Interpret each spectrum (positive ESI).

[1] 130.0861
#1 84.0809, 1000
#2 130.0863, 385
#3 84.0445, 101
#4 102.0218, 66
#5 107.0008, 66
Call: C6H12NO2+; most likely C6H11NO2 as [M+H]+. No structure assigned. Likely class: Carboxylic acids and derivatives. Confidence 0.94. tR 0.2 min.
Structure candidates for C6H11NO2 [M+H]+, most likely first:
Pipecolic acid, O=C(O)C1CCCCN1, p=0.12
cycloleucine, NC1(C(=O)O)CCCC1, p=0.05
2-iminohexanoic acid, CCCCC(=N)C(=O)O, p=0.03
other, p=0.80
Peak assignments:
84.0445: C4H6NO+ (C2H6O lost)
84.0809: C5H10N+ (CH2O2 lost)
130.0863: C6H12NO2+ (precursor)

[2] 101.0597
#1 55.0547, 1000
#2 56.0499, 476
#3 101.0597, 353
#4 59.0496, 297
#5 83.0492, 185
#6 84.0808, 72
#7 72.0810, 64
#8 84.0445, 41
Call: C5H9O2+; most likely C5H8O2 as [M+H]+. No structure assigned. Confidence 0.98. tR 0.3 min.
Structure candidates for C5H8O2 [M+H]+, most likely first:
5-valerolactone, O=C1CCCCO1, p=0.49
4-pentenoic acid, C=CCCC(=O)O, p=0.05
Gamma-Valerolactone, CC1CCC(=O)O1, p=0.05
Glutaraldehyde, O=CCCCC=O, p=0.03
other, p=0.38
Peak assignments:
55.0547: C4H7+ (CH2O2 lost)
59.0496: C3H7O+ (C2H2O lost)
83.0492: C5H7O+ (H2O lost)
101.0597: C5H9O2+ (precursor)

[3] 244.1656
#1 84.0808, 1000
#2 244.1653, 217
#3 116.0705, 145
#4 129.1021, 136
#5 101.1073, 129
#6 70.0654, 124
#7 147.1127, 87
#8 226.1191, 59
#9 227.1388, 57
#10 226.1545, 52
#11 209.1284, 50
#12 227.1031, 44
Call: Level 3: C11H21N3O3 | [M+H]+ | Lysylproline or isomer | NCCCCC(N)C(=O)N1CCCC1C(=O)O. (Carboxylic acids and derivatives). tR 0.3 min.
Peak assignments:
70.0654: C4H8N+ (C7H14N2O3 lost)
84.0808: C5H10N+ (C6H12N2O3 lost)
101.1073: C5H13N2+ (C6H9NO3 lost)
116.0705: C5H10NO2+ (C6H12N2O lost)
129.1021: C6H13N2O+ (C5H9NO2 lost)
147.1127: C6H15N2O2+ (C5H7NO lost)
209.1284: C11H17N2O2+ (H2O + NH3 lost)
226.1545: C11H20N3O2+ (H2O lost)
227.1388: C11H19N2O3+ (NH3 lost)
244.1653: C11H22N3O3+ (precursor)

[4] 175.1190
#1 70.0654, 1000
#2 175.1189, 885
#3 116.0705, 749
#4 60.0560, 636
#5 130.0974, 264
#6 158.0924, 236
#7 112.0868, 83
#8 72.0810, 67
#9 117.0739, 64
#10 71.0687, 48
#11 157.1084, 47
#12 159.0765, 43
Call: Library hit: Arginine; C6H14N4O2; [M+H]+; C(CCNC(=N)N)C(N)C(=O)O. (Organic acids and derivatives / Carboxylic acids and derivatives). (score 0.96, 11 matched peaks). tR 0.3 min.
Peak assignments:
70.0654: C4H8N+ (C2H7N3O2 lost)
72.0810: C4H10N+ (C2H5N3O2 lost)
112.0868: C5H10N3+ (CH5NO2 lost)
116.0705: C5H10NO2+ (CH5N3 lost)
130.0974: C5H12N3O+ (CH3NO lost)
157.1084: C6H13N4O+ (H2O lost)
158.0924: C6H12N3O2+ (NH3 lost)
175.1189: C6H15N4O2+ (precursor)

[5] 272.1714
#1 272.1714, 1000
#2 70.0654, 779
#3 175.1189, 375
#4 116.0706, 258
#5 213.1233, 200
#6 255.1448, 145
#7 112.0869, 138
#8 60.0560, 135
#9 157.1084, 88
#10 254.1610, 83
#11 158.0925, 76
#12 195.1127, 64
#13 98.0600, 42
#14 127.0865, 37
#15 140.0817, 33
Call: C11H22N5O3+; most likely C11H21N5O3 as [M+H]+. No structure assigned. Likely class: Carboxylic acids and derivatives. Confidence 0.97. tR 0.3 min.
Structure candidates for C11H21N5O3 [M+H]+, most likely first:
NC(N)=NCCCC(N)C(=O)N1CCCC1C(=O)O, p=0.40
Prolylarginine, N=C(N)NCCCC(NC(=O)C1CCCN1)C(=O)O, p=0.07
other, p=0.53
Peak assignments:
70.0654: C4H8N+
98.0600: C5H8NO+ (C6H14N4O2 lost)
112.0869: C5H10N3+ (C6H12N2O3 lost)
116.0706: C5H10NO2+ (C6H12N4O lost)
127.0865: C6H11N2O+ (C5H11N3O2 lost)
140.0817: C6H10N3O+ (C5H12N2O2 lost)
157.1084: C6H13N4O+ (C5H9NO2 lost)
158.0925: C6H12N3O2+ (C5H10N2O lost)
175.1189: C6H15N4O2+ (C5H7NO lost)
195.1127: C10H15N2O2+ (CH7N3O lost)
213.1233: C10H17N2O3+ (CH5N3 lost)
254.1610: C11H20N5O2+ (H2O lost)
255.1448: C11H19N4O3+ (NH3 lost)
272.1714: C11H22N5O3+ (precursor)

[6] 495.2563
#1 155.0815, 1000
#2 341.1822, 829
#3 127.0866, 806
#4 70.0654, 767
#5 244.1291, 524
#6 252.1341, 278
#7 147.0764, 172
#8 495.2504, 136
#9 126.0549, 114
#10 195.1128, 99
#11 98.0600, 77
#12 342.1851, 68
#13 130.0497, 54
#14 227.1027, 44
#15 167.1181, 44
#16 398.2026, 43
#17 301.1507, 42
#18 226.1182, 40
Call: C22H35N6O7+; most likely C22H34N6O7 as [M+H]+. No structure assigned. Likely class: Polypeptides. Confidence 0.99. tR 0.3 min.
Structure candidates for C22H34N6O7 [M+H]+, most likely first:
NCC(=O)N1CCCC1C(=O)N1CCCC1C(=O)N1CCCC1C(=O)NC(CCC(N)=O)C(=O)O (in silico), p=0.23
other, p=0.77
Peak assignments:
70.0654: C4H8N+
98.0600: C5H8NO+
126.0549: C6H8NO2+
127.0866: C6H11N2O+
130.0497: C5H8NO3+
147.0764: C5H11N2O3+
155.0815: C7H11N2O2+
167.1181: C9H15N2O+
195.1128: C10H15N2O2+
226.1182: C10H16N3O3+
227.1027: C10H15N2O4+
244.1291: C10H18N3O4+
252.1341: C12H18N3O3+
301.1507: C12H21N4O5+ (C10H14N2O2 lost)
341.1822: C15H25N4O5+ (C7H10N2O2 lost)
398.2026: C17H28N5O6+ (C5H7NO lost)
495.2504: C22H35N6O7+ (precursor)

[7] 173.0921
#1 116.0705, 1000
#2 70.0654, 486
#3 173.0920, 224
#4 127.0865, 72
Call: [M+H]+ of C7H12N2O3: Glycyl-L-proline, NCC(=O)N1CCCC1C(=O)O, or an isomer much like it. Likely class: Carboxylic acids and derivatives. Confidence 0.95. tR 0.3 min.
Structure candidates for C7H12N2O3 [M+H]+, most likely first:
Glycyl-L-proline, NCC(=O)N1CCCC1C(=O)O, p=0.95
other, p=0.05
Peak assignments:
70.0654: C4H8N+ (C3H5NO3 lost)
116.0705: C5H10NO2+ (C2H3NO lost)
127.0865: C6H11N2O+ (CH2O2 lost)
173.0920: C7H13N2O3+ (precursor)

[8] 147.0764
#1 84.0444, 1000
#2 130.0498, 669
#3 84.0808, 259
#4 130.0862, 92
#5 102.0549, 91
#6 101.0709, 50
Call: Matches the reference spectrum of Glutamine. Formula C5H10N2O3, ion [M+H]+, structure N=C(O)CCC(N)C(=O)O. Belongs to Organic acids and derivatives > Carboxylic acids and derivatives. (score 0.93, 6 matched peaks) May be an in-source fragment of scan 6. tR 0.3 min.
Peak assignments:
84.0444: C4H6NO+ (CH5NO2 lost)
101.0709: C4H9N2O+ (CH2O2 lost)
102.0549: C4H8NO2+ (CH3NO lost)
130.0498: C5H8NO3+ (NH3 lost)

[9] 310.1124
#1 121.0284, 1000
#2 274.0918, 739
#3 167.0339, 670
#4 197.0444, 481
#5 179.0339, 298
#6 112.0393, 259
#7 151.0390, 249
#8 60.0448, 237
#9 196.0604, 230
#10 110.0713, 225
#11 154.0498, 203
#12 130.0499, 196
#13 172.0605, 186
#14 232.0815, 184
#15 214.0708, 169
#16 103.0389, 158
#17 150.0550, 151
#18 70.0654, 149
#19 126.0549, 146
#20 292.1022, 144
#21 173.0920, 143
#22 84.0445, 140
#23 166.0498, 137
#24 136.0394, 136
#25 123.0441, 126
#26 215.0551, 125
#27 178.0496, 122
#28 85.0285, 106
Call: Level 2: N-acetylneuraminate | C11H19NO9 | [M+H]+ | CC(O)=NC1C(O)CC(O)(C(=O)O)OC1C(O)C(O)CO The isomer Aceneuramic acid (CC(=O)NC(C(O)CC(=O)C(=O)O)C(O)C(O)C(O)CO) fits about as well. (Organic oxygen compounds / Organooxygen compounds). tR 0.3 min.
Peak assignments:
60.0448: C2H6NO+
84.0445: C4H6NO+
85.0285: C4H5O2+
103.0389: C4H7O3+
112.0393: C5H6NO2+ (C6H14O7 lost)
121.0284: C7H5O2+ (C4H15NO7 lost)
123.0441: C7H7O2+ (C4H13NO7 lost)
126.0549: C6H8NO2+ (C5H12O7 lost)
130.0499: C5H8NO3+ (C6H12O6 lost)
136.0394: C7H6NO2+ (C4H14O7 lost)
150.0550: C8H8NO2+ (C3H12O7 lost)
151.0390: C8H7O3+ (C3H13NO6 lost)
154.0498: C7H8NO3+ (C4H12O6 lost)
166.0498: C8H8NO3+ (C3H12O6 lost)
167.0339: C8H7O4+ (C3H13NO5 lost)
172.0605: C7H10NO4+ (C4H10O5 lost)
178.0496: C9H8NO3+ (C2H12O6 lost)
179.0339: C9H7O4+ (C2H13NO5 lost)
196.0604: C9H10NO4+ (C2H10O5 lost)
197.0444: C9H9O5+ (C2H11NO4 lost)
214.0708: C9H12NO5+ (C2H8O4 lost)
215.0551: C9H11O6+ (C2H9NO3 lost)
232.0815: C9H14NO6+ (C2H6O3 lost)
274.0918: C11H16NO7+ (2 H2O lost)
292.1022: C11H18NO8+ (H2O lost)

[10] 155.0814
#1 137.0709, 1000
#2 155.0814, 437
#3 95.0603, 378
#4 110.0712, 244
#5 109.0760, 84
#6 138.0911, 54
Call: C7H11N2O2+; most likely C7H10N2O2 as [M+H]+. No structure assigned. Confidence 0.99. tR 0.3 min.
Structure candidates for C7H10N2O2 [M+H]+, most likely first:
3-(1-methylimidazol-4-yl)propanoic acid, Cn1cnc(CCC(=O)O)c1, p=0.13
other, p=0.87
Peak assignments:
95.0603: C5H7N2+ (C2H4O2 lost)
109.0760: C6H9N2+ (CH2O2 lost)
137.0709: C7H9N2O+ (H2O lost)
155.0814: C7H11N2O2+ (precursor)

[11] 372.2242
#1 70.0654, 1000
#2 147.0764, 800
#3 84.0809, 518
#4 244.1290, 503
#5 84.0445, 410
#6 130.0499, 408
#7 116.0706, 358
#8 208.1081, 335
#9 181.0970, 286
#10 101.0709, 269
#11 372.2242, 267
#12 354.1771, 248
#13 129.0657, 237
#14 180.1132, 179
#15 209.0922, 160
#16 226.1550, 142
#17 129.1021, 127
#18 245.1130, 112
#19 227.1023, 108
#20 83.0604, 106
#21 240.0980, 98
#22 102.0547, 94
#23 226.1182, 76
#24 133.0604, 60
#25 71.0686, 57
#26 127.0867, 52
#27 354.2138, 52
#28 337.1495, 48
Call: C16H30N5O5+; most likely C16H29N5O5 as [M+H]+. No structure assigned. Confidence 0.99. tR 0.3 min.
Structure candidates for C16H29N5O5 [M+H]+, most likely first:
Lys-Pro-Gln, NCCCCC(N)C(=O)N1CCCC1C(=O)NC(CCC(N)=O)C(=O)O, p=0.21
Lys-Gln-Pro, NCCCCC(N)C(=O)NC(CCC(N)=O)C(=O)N1CCCC1C(=O)O, p=0.04
other, p=0.75
Peak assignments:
70.0654: C4H8N+
83.0604: C4H7N2+
84.0445: C4H6NO+
84.0809: C5H10N+
101.0709: C4H9N2O+
102.0547: C4H8NO2+
116.0706: C5H10NO2+
127.0867: C6H11N2O+
129.0657: C5H9N2O2+
129.1021: C6H13N2O+
130.0499: C5H8NO3+
133.0604: C4H9N2O3+
147.0764: C5H11N2O3+
180.1132: C9H14N3O+ (C7H16N2O4 lost)
181.0970: C9H13N2O2+ (C7H17N3O3 lost)
208.1081: C10H14N3O2+ (C6H16N2O3 lost)
209.0922: C10H13N2O3+ (C6H17N3O2 lost)
226.1182: C10H16N3O3+ (C6H14N2O2 lost)
226.1550: C11H20N3O2+ (C5H10N2O3 lost)
227.1023: C10H15N2O4+ (C6H15N3O lost)
240.0980: C10H14N3O4+ (C6H16N2O lost)
244.1290: C10H18N3O4+ (C6H12N2O lost)
245.1130: C10H17N2O5+ (C6H13N3 lost)
354.2138: C16H28N5O4+ (H2O lost)
372.2242: C16H30N5O5+ (precursor)

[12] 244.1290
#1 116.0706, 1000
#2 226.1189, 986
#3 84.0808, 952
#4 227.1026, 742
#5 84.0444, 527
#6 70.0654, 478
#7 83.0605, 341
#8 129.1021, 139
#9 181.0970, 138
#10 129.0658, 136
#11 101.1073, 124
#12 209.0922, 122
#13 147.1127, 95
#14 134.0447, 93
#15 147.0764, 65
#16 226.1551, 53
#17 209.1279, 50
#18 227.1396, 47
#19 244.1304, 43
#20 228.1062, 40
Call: Ion formula C10H18N3O4+; adduct and structure open. Likely class: Carboxylic acids and derivatives. Confidence 1.00. tR 0.3 min.
Peak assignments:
70.0654: C4H8N+ (C6H10N2O4 lost)
83.0605: C4H7N2+ (C6H11NO4 lost)
84.0444: C4H6NO+ (C6H12N2O3 lost)
84.0808: C5H10N+ (C5H8N2O4 lost)
101.1073: C5H13N2+ (C5H5NO4 lost)
116.0706: C5H10NO2+ (C5H8N2O2 lost)
129.0658: C5H9N2O2+ (C5H9NO2 lost)
129.1021: C6H13N2O+ (C4H5NO3 lost)
134.0447: C4H8NO4+ (C6H10N2 lost)
147.0764: C5H11N2O3+ (C5H7NO lost)
147.1127: C6H15N2O2+ (C4H3NO2 lost)
181.0970: C9H13N2O2+ (CH5NO2 lost)
209.0922: C10H13N2O3+ (H2O + NH3 lost)
226.1189: C10H16N3O3+ (H2O lost)
227.1026: C10H15N2O4+ (NH3 lost)
244.1304: C10H18N3O4+ (precursor)

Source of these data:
Organism: Homo sapiens
MS platform: Q Exactive
Study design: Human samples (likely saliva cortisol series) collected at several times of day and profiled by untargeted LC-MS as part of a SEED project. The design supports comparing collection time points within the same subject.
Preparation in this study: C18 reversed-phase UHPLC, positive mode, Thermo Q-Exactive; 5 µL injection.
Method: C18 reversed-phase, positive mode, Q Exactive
Time: 10:00
Data set: SEED - - part 1 Jan 2018
